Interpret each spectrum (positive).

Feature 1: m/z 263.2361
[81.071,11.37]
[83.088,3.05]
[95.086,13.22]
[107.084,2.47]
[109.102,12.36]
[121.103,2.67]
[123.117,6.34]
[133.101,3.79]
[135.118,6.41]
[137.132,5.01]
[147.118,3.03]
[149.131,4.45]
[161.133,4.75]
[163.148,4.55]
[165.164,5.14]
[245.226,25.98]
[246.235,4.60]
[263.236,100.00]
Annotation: Composition C18H31O+; not identified further. May be an in-source fragment. Confidence 1.00. It comes off at 547 s.
Peaks:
  81.071: C6H9+ (C12H22O lost)
  95.086: C7H11+ (C11H20O lost)
  109.102: C8H13+ (C10H18O lost)
  123.117: C9H15+ (C9H16O lost)
  133.101: C10H13+ (C8H18O lost)
  137.132: C10H17+ (C8H14O lost)
  147.118: C11H15+ (C7H16O lost)
  161.133: C12H17+ (C6H14O lost)
  163.148: C12H19+ (C6H12O lost)
  165.164: C12H21+ (C6H10O lost)
  245.226: C18H29+ (H2O lost)
  246.235: C18H30+•
  263.236: precursor

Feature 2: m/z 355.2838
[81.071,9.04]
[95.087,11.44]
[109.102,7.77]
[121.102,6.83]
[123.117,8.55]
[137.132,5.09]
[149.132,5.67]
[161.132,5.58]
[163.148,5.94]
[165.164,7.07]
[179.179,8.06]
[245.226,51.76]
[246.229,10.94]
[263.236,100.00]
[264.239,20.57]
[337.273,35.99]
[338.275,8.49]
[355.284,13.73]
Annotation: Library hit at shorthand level: MG 18:2 | C21H38O4 | [M+H]+. Double-bond position and branching are not determined. It comes off at 547 s.
Peaks:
  109.102: C8H13+
  121.102: C9H13+
  123.117: C9H15+
  137.132: C10H17+
  149.132: C11H17+
  161.132: C12H17+ (C9H22O4 lost)
  163.148: C12H19+ (C9H20O4 lost)
  165.164: C12H21+ (C9H18O4 lost)
  179.179: C13H23+ (C8H16O4 lost)
  245.226: C18H29+ (C3H10O4 lost)
  337.273: C21H37O3+ (H2O lost)
  355.284: precursor

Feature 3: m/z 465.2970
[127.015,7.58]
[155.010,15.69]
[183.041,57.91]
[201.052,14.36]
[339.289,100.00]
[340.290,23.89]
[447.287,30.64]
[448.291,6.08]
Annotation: Likely formula C23H45O7P ([M+H]+, ion C23H46O7P+). Confidence 0.98. It comes off at 549 s.
Structure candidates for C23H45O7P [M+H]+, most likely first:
  CCCCCCCCC=CCCCCCCCC(=O)OCC(O)COP(=O)(O)OCC 0.48
  CCCCCCCCC=CCCCCCCCC(=O)OCC(O)COP(=O)(OC)OC 0.19
  none of these 0.33
Peaks:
  127.015: C2H8O4P+
  155.010: C3H8O5P+
  201.052: C5H14O6P+
  339.289: C21H39O3+ (C2H7O4P lost)
  447.287: C23H44O6P+ (H2O lost)

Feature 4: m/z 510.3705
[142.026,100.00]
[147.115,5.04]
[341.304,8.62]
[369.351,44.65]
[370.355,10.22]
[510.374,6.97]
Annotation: [M+H]+ of C29H52NO4P; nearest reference CC(C)CCCC(C)C1CCC2C3CC=C4CC(OP(=O)(O)OCCN)CCC4(C)C3CCC12C, or a close isomer. It comes off at 550 s.
Peaks:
  142.026: C2H9NO4P+
  369.351: C27H45+ (C2H8NO4P lost)
  510.374: precursor

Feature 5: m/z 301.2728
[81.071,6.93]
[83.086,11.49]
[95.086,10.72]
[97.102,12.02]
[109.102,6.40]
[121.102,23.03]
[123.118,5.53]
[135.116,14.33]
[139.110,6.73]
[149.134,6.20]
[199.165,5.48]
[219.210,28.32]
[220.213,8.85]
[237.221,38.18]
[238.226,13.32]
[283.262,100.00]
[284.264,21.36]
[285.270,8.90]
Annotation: Likely formula C18H36O3 ([M+H]+, ion C18H37O3+). Confidence 0.94. It comes off at 555 s.
Peaks:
  83.086: C6H11+
  95.086: C7H11+
  97.102: C7H13+
  109.102: C8H13+ (C10H24O3 lost)
  121.102: C9H13+ (C9H24O3 lost)
  219.210: C16H27+ (C2H10O3 lost)
  237.221: C16H29O+ (C2H8O2 lost)
  283.262: C18H35O2+ (H2O lost)

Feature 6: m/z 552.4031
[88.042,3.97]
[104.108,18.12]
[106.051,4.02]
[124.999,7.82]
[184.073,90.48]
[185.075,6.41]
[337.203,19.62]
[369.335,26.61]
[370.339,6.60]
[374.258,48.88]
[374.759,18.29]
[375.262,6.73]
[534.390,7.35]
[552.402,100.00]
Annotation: Level 3: LPC 20:0 | C28H58NO7P | [M+H]+. It comes off at 560 s.
Peaks:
  104.108: C5H14NO+
  124.999: C2H6O4P+
  184.073: C5H15NO4P+
  369.335: C23H45O3+ (C5H14NO4P lost)
  552.402: precursor

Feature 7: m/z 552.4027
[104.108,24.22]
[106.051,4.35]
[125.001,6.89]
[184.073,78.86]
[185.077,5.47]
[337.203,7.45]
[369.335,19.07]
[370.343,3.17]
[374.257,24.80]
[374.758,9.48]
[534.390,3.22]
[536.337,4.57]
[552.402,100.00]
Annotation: [M+H]+ of LPC 20:0, C28H58NO7P (rule-based lipid annotation). It comes off at 561 s.
Peaks:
  104.108: C5H14NO+
  106.051: C3H8NO3+
  125.001: C2H6O4P+
  184.073: C5H15NO4P+
  369.335: C23H45O3+ (C5H14NO4P lost)
  552.402: precursor

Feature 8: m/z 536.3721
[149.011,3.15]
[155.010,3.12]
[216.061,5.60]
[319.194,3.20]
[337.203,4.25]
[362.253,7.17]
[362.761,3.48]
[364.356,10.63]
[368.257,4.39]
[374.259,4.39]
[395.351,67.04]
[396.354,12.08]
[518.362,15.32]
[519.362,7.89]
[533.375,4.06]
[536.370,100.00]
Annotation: Fragments are those of a lysophosphatidylethanolamine. Mass fits LPE 22:1, C27H54NO7P, as [M+H]+. The chain is known only by its carbons and double bonds. It comes off at 562 s.
Peaks:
  155.010: C3H8O5P+
  364.356: C24H46NO+ (C3H9O6P lost)
  368.257: C17H39NO5P+ (C10H16O2 lost)
  395.351: C25H47O3+ (C2H8NO4P lost)
  518.362: C27H53NO6P+ (H2O lost)
  536.370: precursor

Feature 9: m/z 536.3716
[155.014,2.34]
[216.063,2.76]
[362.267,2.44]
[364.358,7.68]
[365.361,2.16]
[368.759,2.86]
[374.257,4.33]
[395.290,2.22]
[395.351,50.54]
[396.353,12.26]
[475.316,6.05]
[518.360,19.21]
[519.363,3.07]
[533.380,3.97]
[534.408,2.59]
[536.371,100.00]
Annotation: [M+H]+ of LPE 22:1, C27H54NO7P (rule-based lipid annotation). It comes off at 563 s.
Peaks:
  216.063: C5H15NO6P+
  364.358: C24H46NO+ (C3H9O6P lost)
  395.351: C25H47O3+ (C2H8NO4P lost)
  518.360: C27H53NO6P+ (H2O lost)
  536.371: precursor

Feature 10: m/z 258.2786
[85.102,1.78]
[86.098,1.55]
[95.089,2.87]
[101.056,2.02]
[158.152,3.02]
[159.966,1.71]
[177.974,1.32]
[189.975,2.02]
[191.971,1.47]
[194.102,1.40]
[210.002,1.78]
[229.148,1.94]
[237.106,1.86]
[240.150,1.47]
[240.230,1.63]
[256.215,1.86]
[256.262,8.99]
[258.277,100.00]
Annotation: Unknown. It comes off at 563 s.

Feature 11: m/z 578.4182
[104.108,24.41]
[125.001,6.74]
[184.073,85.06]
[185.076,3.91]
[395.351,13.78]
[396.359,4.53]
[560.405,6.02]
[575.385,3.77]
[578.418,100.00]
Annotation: [M+H]+ of LPC 22:1, C30H60NO7P (rule-based lipid annotation). It comes off at 570 s.
Peaks:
  104.108: C5H14NO+
  184.073: C5H15NO4P+
  395.351: C25H47O3+ (C5H14NO4P lost)
  578.418: precursor

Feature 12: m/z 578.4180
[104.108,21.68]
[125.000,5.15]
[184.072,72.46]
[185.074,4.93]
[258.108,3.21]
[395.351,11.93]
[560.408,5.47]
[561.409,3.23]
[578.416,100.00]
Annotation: lysophosphatidylcholine; LPC 22:1; C30H60NO7P; [M+H]+. It comes off at 572 s.
Peaks:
  104.108: C5H14NO+
  125.000: C2H6O4P+
  395.351: C25H47O3+ (C5H14NO4P lost)
  560.408: C30H59NO6P+ (H2O lost)
  578.416: precursor

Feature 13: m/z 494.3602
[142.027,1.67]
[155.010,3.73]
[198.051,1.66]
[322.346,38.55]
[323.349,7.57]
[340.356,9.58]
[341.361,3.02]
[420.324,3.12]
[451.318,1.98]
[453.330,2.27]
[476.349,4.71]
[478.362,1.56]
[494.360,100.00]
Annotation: LPE O-20:1, C25H52NO6P, [M+H]+ (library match). The chain is known only by its carbons and double bonds. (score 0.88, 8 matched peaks). It comes off at 573 s.
Peaks:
  155.010: C3H8O5P+
  322.346: C22H44N+ (C3H9O6P lost)
  420.324: C22H47NO4P+ (C3H6O2 lost)
  476.349: C25H51NO5P+ (H2O lost)
  494.360: precursor

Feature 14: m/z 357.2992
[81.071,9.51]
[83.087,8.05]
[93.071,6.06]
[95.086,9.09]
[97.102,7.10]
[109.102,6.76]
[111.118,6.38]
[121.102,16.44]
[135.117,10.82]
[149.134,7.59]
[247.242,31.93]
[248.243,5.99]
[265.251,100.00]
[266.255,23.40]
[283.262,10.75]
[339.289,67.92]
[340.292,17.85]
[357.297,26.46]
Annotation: MG 18:1, C21H40O4, [M+H]+ (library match). It comes off at 580 s.
Peaks:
  93.071: C7H9+
  95.086: C7H11+
  97.102: C7H13+
  109.102: C8H13+
  111.118: C8H15+
  121.102: C9H13+
  135.117: C10H15+
  247.242: C18H31+ (C3H10O4 lost)
  283.262: C18H35O2+ (C3H6O2 lost)
  339.289: C21H39O3+ (H2O lost)
  357.297: precursor

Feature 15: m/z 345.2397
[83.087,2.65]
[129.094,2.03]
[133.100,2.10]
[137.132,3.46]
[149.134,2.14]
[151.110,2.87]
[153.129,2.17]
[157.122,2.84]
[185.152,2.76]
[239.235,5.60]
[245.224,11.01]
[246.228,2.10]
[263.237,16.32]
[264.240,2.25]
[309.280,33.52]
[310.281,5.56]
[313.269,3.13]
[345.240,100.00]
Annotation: Not annotated. It comes off at 584 s.

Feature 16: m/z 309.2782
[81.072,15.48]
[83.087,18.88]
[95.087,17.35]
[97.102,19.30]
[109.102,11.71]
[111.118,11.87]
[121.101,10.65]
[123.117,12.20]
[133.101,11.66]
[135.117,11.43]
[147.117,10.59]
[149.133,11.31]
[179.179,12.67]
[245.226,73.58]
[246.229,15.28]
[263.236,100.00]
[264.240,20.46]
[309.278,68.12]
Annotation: Likely formula C20H36O2 ([M+H]+, ion C20H37O2+). Confidence 0.98. It comes off at 584 s.
Peaks:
  95.087: C7H11+
  109.102: C8H13+
  111.118: C8H15+ (C12H22O2 lost)
  121.101: C9H13+ (C11H24O2 lost)
  123.117: C9H15+ (C11H22O2 lost)
  133.101: C10H13+ (C10H24O2 lost)
  135.117: C10H15+ (C10H22O2 lost)
  147.117: C11H15+ (C9H22O2 lost)
  149.133: C11H17+ (C9H20O2 lost)
  179.179: C13H23+ (C7H14O2 lost)
  245.226: C18H29+ (C2H8O2 lost)
  263.236: C18H31O+ (C2H6O lost)
  309.278: precursor

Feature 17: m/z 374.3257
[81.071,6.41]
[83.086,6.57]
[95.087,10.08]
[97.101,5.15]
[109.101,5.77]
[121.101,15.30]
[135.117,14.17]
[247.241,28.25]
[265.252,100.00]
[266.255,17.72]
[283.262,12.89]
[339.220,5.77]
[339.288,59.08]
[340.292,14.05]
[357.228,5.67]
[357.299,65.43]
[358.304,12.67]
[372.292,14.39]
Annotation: [M+NH4]+ of MG 18:1, C21H40O4. Confidence 0.93. It comes off at 585 s.
Peaks:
  81.071: C6H9+
  83.086: C6H11+
  97.101: C7H13+
  109.101: C8H13+
  121.101: C9H13+
  135.117: C10H15+
  265.252: C18H33O+ (C3H11NO3 lost)
  283.262: C18H35O2+ (C3H9NO2 lost)
  357.299: C21H41O4+ (NH3 lost)

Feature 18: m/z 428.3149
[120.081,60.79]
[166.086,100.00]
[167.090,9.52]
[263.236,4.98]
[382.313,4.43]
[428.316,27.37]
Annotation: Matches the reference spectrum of FA 18:2 amide of phenylalanine: C27H41NO3, ion [M+H]+. It comes off at 587 s.
Peaks:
  120.081: C8H10N+
  166.086: C9H12NO2+
  263.236: C18H31O+ (C9H11NO2 lost)
  428.316: precursor

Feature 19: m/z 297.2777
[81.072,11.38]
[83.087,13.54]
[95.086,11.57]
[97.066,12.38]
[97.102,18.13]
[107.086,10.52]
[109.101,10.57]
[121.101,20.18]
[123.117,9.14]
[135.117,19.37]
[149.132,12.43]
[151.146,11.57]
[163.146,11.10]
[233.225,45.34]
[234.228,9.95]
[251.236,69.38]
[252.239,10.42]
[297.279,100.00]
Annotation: Composition C19H37O2+; not identified further. Confidence 0.99. It comes off at 589 s.
Peaks:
  95.086: C7H11+
  97.066: C6H9O+
  97.102: C7H13+
  107.086: C8H11+ (C11H26O2 lost)
  109.101: C8H13+ (C11H24O2 lost)
  121.101: C9H13+ (C10H24O2 lost)
  123.117: C9H15+ (C10H22O2 lost)
  135.117: C10H15+ (C9H22O2 lost)
  251.236: C17H31O+ (C2H6O lost)
  297.279: precursor

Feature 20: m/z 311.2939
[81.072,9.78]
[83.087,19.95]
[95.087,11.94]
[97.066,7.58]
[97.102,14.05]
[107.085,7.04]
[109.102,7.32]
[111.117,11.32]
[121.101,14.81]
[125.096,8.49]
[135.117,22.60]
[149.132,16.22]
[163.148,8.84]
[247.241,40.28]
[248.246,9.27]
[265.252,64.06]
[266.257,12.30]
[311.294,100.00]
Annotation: Likely formula C20H38O2 ([M+H]+, ion C20H39O2+). Confidence 0.97. It comes off at 615 s.
Peaks:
  83.087: C6H11+
  97.102: C7H13+
  107.085: C8H11+
  109.102: C8H13+
  111.117: C8H15+
  121.101: C9H13+ (C11H26O2 lost)
  125.096: C8H13O+ (C12H26O lost)
  135.117: C10H15+ (C10H24O2 lost)
  149.132: C11H17+ (C9H22O2 lost)
  163.148: C12H19+ (C8H20O2 lost)
  247.241: C18H31+ (C2H8O2 lost)
  265.252: C18H33O+ (C2H6O lost)
  311.294: precursor

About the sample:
Source: Mus musculus
MS platform: maXis
Study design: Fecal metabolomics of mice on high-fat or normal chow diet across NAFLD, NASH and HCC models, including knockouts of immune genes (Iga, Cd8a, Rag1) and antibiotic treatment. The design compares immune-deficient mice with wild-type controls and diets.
This injection: extract: ethanol-water (9:1); treatment: high-fat diet; time: 5 months; health: NASH driven HCC, TGFbrko; material: feces; strain: FVB; method: reverse phase C18, ESI positive, maXis Impact HD; antibiotics: none
Dataset: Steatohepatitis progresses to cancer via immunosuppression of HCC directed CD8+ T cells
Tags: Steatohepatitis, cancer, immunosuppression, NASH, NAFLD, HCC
